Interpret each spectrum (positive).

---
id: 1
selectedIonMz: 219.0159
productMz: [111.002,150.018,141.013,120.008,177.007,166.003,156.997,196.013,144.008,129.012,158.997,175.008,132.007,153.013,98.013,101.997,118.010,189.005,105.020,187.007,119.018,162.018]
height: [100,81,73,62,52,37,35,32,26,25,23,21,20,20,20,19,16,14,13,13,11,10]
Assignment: Not annotated. RT 310 s.

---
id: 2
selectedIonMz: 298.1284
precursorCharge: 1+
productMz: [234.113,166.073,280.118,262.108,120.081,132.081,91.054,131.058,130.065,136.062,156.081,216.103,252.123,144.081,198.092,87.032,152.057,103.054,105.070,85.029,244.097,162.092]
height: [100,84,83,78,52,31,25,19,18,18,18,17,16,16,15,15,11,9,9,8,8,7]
ion: ["C13H16NO3+",null,"C14H18NO5+","C14H16NO4+","C8H10N+","C9H10N+","C7H7+",null,"C9H8N+",null,"C11H10N+","C13H14NO2+","C13H18NO4+","C10H10N+","C13H12NO+",null,null,"C8H7+","C8H9+","C4H5O2+","C14H14NO3+","C10H12NO+"]
Assignment: Likely formula C14H19NO6 ([M+H]+, ion C14H20NO6+). Class: Carboxylic acids and derivatives. RT 312 s.
Possible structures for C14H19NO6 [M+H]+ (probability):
O=C(O)C(Cc1ccccc1)NCC(=O)C(O)C(O)CO (0.17)
O=C(O)C(Cc1ccccc1)NCC1(O)OCC(O)C1O (0.14)
none of these (0.69)

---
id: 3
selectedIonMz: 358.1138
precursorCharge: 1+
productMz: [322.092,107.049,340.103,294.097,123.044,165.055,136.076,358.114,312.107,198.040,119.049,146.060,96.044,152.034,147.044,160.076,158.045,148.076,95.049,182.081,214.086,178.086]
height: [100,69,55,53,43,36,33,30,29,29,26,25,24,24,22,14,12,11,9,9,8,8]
ion: ["C15H16NO7+","C7H7O+","C15H18NO8+","C14H16NO6+","C7H7O2+","C9H9O3+","C8H10NO+","C15H20NO9+ (precursor)","C14H18NO7+","C8H8NO5+","C8H7O+","C9H8NO+","C5H6NO+","C7H6NO3+","C9H7O2+","C10H10NO+","C6H8NO4+","C9H10NO+","C6H7O+","C9H12NO3+","C13H12NO2+","C10H12NO2+"]
Assignment: Likely formula C15H19NO9 ([M+H]+, ion C15H20NO9+). RT 321 s.
Possible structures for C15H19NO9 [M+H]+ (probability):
O=C(O)C(Cc1ccc(O)cc1)NC(=O)C1OC(O)C(O)C(O)C1O (in silico) (0.17)
none of these (0.83)

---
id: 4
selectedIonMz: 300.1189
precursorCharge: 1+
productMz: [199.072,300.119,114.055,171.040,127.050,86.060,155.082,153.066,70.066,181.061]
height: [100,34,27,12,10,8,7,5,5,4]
ion: ["C8H11N2O4+","C12H18N3O6+ (precursor)","C5H8NO2+","C6H7N2O4+","C5H7N2O2+","C4H8NO+","C7H11N2O2+","C7H9N2O2+","C4H8N+","C8H9N2O3+"]
Assignment: Likely formula C12H17N3O6 ([M+H]+, ion C12H18N3O6+). Class: Carboxylic acids and derivatives. RT 325 s.

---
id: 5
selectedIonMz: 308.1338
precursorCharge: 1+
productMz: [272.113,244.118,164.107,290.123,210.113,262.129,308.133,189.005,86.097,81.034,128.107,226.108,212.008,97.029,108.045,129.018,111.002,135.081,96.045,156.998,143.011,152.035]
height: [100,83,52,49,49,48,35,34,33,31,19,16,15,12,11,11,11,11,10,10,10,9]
ion: ["C12H18NO6+","C11H18NO5+","C10H14NO+","C12H20NO7+","C11H16NO3+","C11H20NO6+","C12H22NO8+ (precursor)",null,"C5H12N+","C5H5O+","C7H14NO+","C11H16NO4+",null,"C5H5O2+","C6H6NO+","C5H5O4+",null,"C9H11O+","C5H6NO+","C2H5O8+",null,"C7H6NO3+"]
Assignment: Likely formula C12H21NO8 ([M+H]+, ion C12H22NO8+). Class: Carboxylic acids and derivatives. RT 328 s.
Possible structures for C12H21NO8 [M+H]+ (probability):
CC(C)CC(NC(=O)C(O)C(O)C(O)C(O)C=O)C(=O)O (in silico) (0.11)
CC(C)CC(NC(=O)C1OC(O)C(O)C(O)C1O)C(=O)O (in silico) (0.05)
none of these (0.84)

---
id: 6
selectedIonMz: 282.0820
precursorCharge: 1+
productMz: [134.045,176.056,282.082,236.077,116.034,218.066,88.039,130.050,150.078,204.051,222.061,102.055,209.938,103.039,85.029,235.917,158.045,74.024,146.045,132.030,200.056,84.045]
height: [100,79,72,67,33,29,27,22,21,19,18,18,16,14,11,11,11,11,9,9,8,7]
ion: ["C4H8NO4+","C6H10NO5+","C9H16NO9+ (precursor)","C8H14NO7+","C4H6NO3+","C8H12NO6+","C3H6NO2+","C5H8NO3+",null,"C7H10NO6+","C7H12NO7+","C4H8NO2+",null,"C4H7O3+","C4H5O2+",null,"C6H8NO4+","C2H4NO2+","C5H8NO4+","C4H6NO4+","C8H10NO5+","C4H6NO+"]
Assignment: Likely formula C9H15NO9 ([M+H]+, ion C9H16NO9+). Class: Carboxylic acids and derivatives. RT 331 s.

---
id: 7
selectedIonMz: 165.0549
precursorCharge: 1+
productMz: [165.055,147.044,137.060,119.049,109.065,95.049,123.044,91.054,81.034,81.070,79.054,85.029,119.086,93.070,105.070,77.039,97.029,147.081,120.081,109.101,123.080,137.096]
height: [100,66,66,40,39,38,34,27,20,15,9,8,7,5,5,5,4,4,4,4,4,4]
ion: ["C9H9O3+ (precursor)","C9H7O2+","C8H9O2+","C8H7O+","C7H9O+","C6H7O+","C7H7O2+","C7H7+",null,"C6H9+","C6H7+","C4H5O2+",null,"C7H9+",null,"C6H5+",null,null,null,null,null,null]
Assignment: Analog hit: Hydroxyphenyllactic acid | O=C(O)C(O)Cc1ccc(O)cc1 | [M+H]+ | delta -18.0106 | -H2O. Ion formula C9H9O3+. Treat the relationship as a lead only. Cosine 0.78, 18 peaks. RT 340 s.

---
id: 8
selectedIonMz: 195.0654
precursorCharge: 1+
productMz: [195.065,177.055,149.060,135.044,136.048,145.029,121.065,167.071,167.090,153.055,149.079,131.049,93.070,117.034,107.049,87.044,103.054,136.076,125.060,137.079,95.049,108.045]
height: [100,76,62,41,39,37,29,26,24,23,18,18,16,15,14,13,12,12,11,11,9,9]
ion: ["C10H11O4+ (precursor)","C10H9O3+","C9H9O2+","C8H7O2+",null,"C9H5O2+","C8H9O+","C9H11O3+",null,"C8H9O3+",null,"C9H7O+","C7H9+","C8H5O+","C7H7O+","C4H7O2+","C8H7+",null,"C7H9O2+",null,"C6H7O+",null]
Assignment: Likely formula C10H10O4 ([M+H]+, ion C10H11O4+). RT 350 s.

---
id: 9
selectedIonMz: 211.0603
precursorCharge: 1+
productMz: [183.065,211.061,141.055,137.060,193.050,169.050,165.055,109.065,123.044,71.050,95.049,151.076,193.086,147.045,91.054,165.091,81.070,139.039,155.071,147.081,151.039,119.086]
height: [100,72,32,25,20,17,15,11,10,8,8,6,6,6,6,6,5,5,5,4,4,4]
ion: ["C9H11O4+","C10H11O5+ (precursor)","C7H9O3+","C8H9O2+","C10H9O4+","C8H9O4+","C9H9O3+","C7H9O+","C7H7O2+","C4H7O+","C6H7O+",null,null,"C9H7O2+","C7H7+",null,"C6H9+","C7H7O3+","C8H11O3+",null,"C8H7O3+",null]
Assignment: The ion is C10H11O5+. RT 361 s.

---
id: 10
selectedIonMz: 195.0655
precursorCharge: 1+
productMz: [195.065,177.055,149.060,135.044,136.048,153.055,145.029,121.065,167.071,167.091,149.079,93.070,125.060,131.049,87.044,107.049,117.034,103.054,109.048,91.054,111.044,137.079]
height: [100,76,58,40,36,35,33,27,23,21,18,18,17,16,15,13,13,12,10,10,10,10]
ion: ["C10H11O4+ (precursor)","C10H9O3+","C9H9O2+","C8H7O2+",null,"C8H9O3+","C9H5O2+","C8H9O+","C9H11O3+",null,null,"C7H9+","C7H9O2+","C9H7O+","C4H7O2+","C7H7O+","C8H5O+","C8H7+",null,"C7H7+","C6H7O2+",null]
Assignment: Likely formula C10H10O4 ([M+H]+, ion C10H11O4+). RT 375 s.

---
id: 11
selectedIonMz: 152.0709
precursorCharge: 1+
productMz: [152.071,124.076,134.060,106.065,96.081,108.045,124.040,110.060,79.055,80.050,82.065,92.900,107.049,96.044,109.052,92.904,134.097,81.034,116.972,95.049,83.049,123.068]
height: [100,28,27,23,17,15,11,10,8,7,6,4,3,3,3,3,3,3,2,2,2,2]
ion: ["C8H10NO2+ (precursor)","C7H10NO+","C8H8NO+","C7H8N+","C6H10N+","C6H6NO+","C6H6NO2+","C6H8NO+","C6H7+","C5H6N+","C5H8N+",null,"C7H7O+","C5H6NO+","C6H7NO+•",null,null,"C5H5O+",null,"C6H7O+","C5H7O+",null]
Assignment: The ion is C8H10NO2+. RT 385 s.

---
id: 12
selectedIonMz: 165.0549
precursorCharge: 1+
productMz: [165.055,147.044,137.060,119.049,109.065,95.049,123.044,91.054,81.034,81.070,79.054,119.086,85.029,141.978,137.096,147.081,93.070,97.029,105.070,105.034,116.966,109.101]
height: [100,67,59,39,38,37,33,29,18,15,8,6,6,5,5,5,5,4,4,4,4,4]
ion: ["C9H9O3+ (precursor)","C9H7O2+","C8H9O2+","C8H7O+","C7H9O+","C6H7O+","C7H7O2+","C7H7+",null,"C6H9+","C6H7+",null,"C4H5O2+",null,null,null,"C7H9+",null,null,"C7H5O+",null,null]
Assignment: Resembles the [M+H]+ spectrum of Hydroxyphenyllactic acid (O=C(O)C(O)Cc1ccc(O)cc1, m/z 183.0652); the precursor differs by -H2O. That gives C9H9O3+. The scaffold is a hypothesis. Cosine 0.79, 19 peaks. RT 389 s.

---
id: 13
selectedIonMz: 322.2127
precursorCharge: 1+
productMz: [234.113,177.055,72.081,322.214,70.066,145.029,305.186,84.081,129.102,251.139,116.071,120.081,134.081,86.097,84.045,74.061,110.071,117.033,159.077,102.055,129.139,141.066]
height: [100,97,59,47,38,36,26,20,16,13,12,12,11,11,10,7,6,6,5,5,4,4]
ion: ["C13H16NO3+","C10H9O3+","C4H10N+","C17H28N3O3+ (precursor)","C4H8N+","C9H5O2+","C17H25N2O3+","C5H10N+","C6H13N2O+","C13H19N2O3+","C5H10NO2+","C8H10N+","C5H12NO3+","C5H12N+","C4H6NO+","C3H8NO+","C5H8N3+","C8H5O+","C6H11N2O3+","C4H8NO2+","C7H17N2+","C6H9N2O2+"]
Assignment: Likely formula C17H27N3O3 ([M+H]+, ion C17H28N3O3+). RT 436 s.
Possible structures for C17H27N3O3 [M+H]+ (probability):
COc1cc(C=CC(=O)NCCCNCCCCN)ccc1O (in silico) (0.18)
COc1cc(C=CC(=O)NCCCCNCCCN)ccc1O (0.16)
none of these (0.66)

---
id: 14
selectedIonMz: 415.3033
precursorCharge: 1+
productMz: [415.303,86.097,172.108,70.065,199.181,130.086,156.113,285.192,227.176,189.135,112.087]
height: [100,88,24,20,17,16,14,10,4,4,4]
ion: ["C19H39N6O4+ (precursor)","C5H12N+","C7H14N3O2+","C4H8N+","C11H23N2O+","C6H12NO2+","C7H14N3O+","C13H25N4O3+","C12H23N2O2+","C7H17N4O2+","C5H10N3+"]
Assignment: Likely formula C19H38N6O4 ([M+H]+, ion C19H39N6O4+). Class: Polypeptides. RT 448 s.

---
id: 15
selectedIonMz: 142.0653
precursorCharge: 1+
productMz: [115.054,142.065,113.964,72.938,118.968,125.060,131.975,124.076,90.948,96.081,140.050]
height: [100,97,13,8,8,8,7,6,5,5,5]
ion: ["C9H7+","C10H8N+ (precursor)",null,null,null,null,null,null,null,null,null]
Assignment: The ion is C10H8N+. RT 451 s.

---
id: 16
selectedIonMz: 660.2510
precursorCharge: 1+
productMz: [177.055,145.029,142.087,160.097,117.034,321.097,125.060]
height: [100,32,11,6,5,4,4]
ion: ["C10H9O3+","C9H5O2+","C7H12NO2+","C7H14NO3+","C8H5O+","C16H17O7+","C7H9O2+"]
Assignment: Tentative composition C29H42NO16+. RT 453 s.

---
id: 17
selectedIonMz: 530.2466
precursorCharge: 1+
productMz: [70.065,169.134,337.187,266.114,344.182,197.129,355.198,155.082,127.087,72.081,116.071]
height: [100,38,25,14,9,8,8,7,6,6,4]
ion: ["C4H8N+","C9H17N2O+",null,"C12H16N3O4+","C15H26N3O6+","C10H17N2O2+",null,"C7H11N2O2+","C6H11N2O+","C4H10N+","C5H10NO2+"]
Assignment: Likely formula C22H35N5O10 ([M+H]+, ion C22H36N5O10+). Class: Polypeptides. RT 453 s.
Possible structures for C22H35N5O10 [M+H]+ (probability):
CC(C)C(NC(=O)C1CCCN1C(=O)CNC(=O)C(N)CCC(=O)O)C(=O)NC(CCC(=O)O)C(=O)O (in silico) (0.14)
none of these (0.86)

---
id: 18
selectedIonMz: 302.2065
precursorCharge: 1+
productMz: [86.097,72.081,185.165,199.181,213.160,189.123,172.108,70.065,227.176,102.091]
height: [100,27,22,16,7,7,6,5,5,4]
ion: ["C5H12N+","C4H10N+","C10H21N2O+","C11H23N2O+",null,"C8H17N2O3+",null,"C4H8N+",null,null]
Assignment: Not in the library, but it fragments like H-Leu-Ile-OH (CCC(C)C(NC(=O)C(N)CC(C)C)C(=O)O) offset by +57.0215 = +C2H3NO. That gives C14H27N3O4 ([M+H]+). The link is tentative. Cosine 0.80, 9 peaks. RT 457 s.

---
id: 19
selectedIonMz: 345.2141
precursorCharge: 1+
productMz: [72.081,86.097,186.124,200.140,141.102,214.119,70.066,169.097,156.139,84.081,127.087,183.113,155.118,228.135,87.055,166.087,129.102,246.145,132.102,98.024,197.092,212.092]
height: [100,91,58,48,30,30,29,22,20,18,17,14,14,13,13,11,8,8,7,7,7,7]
ion: ["C4H10N+","C5H12N+","C8H16N3O2+","C9H18N3O2+","C7H13N2O+","C9H16N3O3+","C4H8N+","C8H13N2O2+","C9H18NO+","C5H10N+","C6H11N2O+","C9H15N2O2+","C8H15N2O+","C10H18N3O3+","C3H7N2O+","C9H12NO2+","C6H13N2O+","C10H20N3O4+","C6H14NO2+","C4H4NO2+","C9H13N2O3+","C10H14NO4+"]
Assignment: Likely formula C15H28N4O5 ([M+H]+, ion C15H29N4O5+). RT 463 s.
Possible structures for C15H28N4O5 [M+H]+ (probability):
Asn-Val-Ile, CCC(C)C(NC(=O)C(NC(=O)C(N)CC(N)=O)C(C)C)C(=O)O (0.11)
Asn-Val-Leu, CC(C)CC(NC(=O)C(NC(=O)C(N)CC(N)=O)C(C)C)C(=O)O (0.05)
none of these (0.84)

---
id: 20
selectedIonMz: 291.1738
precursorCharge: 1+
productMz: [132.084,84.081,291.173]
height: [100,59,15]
ion: ["C6H14NS+","C5H10N+","C13H27N2O3S+ (precursor)"]
Assignment: Likely formula C13H26N2O3S ([M+H]+, ion C13H27N2O3S+). Class: Carboxylic acids and derivatives. RT 469 s.

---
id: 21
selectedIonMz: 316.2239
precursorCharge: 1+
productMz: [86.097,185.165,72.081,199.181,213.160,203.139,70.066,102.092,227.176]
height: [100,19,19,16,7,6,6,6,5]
ion: ["C5H12N+","C10H21N2O+","C4H10N+","C11H23N2O+",null,"C9H19N2O3+","C4H8N+",null,null]
Assignment: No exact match. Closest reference: H-Leu-Ile-OH, CCC(C)C(NC(=O)C(N)CC(C)C)C(=O)O ([M+H]+ 245.1860), shifted by +71.0371 (+C3H5NO). Ion C15H30N3O4+, neutral C15H29N3O4. The formula is firmer than the structure. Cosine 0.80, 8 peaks. RT 470 s.

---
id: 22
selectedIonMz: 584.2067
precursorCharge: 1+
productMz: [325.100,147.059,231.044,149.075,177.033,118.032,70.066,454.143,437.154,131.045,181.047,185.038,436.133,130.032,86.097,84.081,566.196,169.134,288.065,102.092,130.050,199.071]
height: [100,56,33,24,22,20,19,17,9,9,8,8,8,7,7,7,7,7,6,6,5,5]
ion: [null,"C5H11N2OS+",null,"C5H13N2OS+",null,"C4H8NOS+","C4H8N+","C15H28N5O7S2+",null,"C4H7N2O3+",null,null,null,"C5H8NOS+","C5H12N+","C5H10N+","C21H36N5O9S2+","C9H17N2O+",null,"C5H12NO+","C5H8NO3+","C8H11N2O4+"]
Assignment: Likely formula C21H37N5O10S2 ([M+H]+, ion C21H38N5O10S2+). RT 471 s.
Possible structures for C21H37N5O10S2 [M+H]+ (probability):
CC(C)(CO)C(O)C(=O)NCCC(=O)NCCSSCC(NC(=O)CCC(N)C(=O)O)C(=O)NCC(=O)O (in silico) (0.23)
none of these (0.77)

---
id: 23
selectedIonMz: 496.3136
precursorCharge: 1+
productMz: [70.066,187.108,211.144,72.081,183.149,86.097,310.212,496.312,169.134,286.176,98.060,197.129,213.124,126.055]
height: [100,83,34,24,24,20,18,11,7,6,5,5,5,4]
ion: ["C4H8N+","C8H15N2O3+","C11H19N2O2+","C4H10N+","C10H19N2O+","C5H12N+","C16H28N3O3+","C24H42N5O6+ (precursor)","C9H17N2O+","C13H24N3O4+","C5H8NO+","C10H17N2O2+","C10H17N2O3+","C6H8NO2+"]
Assignment: Likely formula C24H41N5O6 ([M+H]+, ion C24H42N5O6+). Class: Polypeptides. RT 475 s.
Possible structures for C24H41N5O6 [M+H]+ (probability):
CCC(C)C(N)C(=O)N1CCCC1C(=O)NC(C(=O)N1CCCC1C(=O)NC(C)C(=O)O)C(C)C (in silico) (0.12)
CC(C)CC(N)C(=O)N1CCCC1C(=O)NC(C(=O)N1CCCC1C(=O)NC(C)C(=O)O)C(C)C (in silico) (0.08)
none of these (0.80)

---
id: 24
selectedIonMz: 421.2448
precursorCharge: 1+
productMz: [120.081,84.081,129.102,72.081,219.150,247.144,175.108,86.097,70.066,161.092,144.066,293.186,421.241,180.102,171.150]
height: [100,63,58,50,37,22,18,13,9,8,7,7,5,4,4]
ion: ["C8H10N+","C5H10N+","C6H13N2O+","C4H10N+","C13H19N2O+","C14H19N2O2+","C7H15N2O3+","C5H12N+","C4H8N+","C6H13N2O3+","C6H10NO3+","C16H25N2O3+","C21H33N4O5+ (precursor)","C10H14NO2+","C9H19N2O+"]
Assignment: Likely formula C21H32N4O5 ([M+H]+, ion C21H33N4O5+). Class: Polypeptides. RT 477 s.

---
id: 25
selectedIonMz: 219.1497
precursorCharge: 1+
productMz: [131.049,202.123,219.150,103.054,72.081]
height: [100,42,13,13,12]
ion: ["C9H7O+","C13H16NO+","C13H19N2O+ (precursor)","C8H7+","C4H10N+"]
Assignment: The ion is C13H19N2O+. Class: Cinnamic acids and derivatives. RT 480 s.

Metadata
Sample origin: Solanum lycopersicum
MS platform: Q Exactive
Material: Core
Method: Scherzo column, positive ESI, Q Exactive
Extract: methanol-water (1:1)
Dataset: Tomato Endophyte Positive Mode
Repository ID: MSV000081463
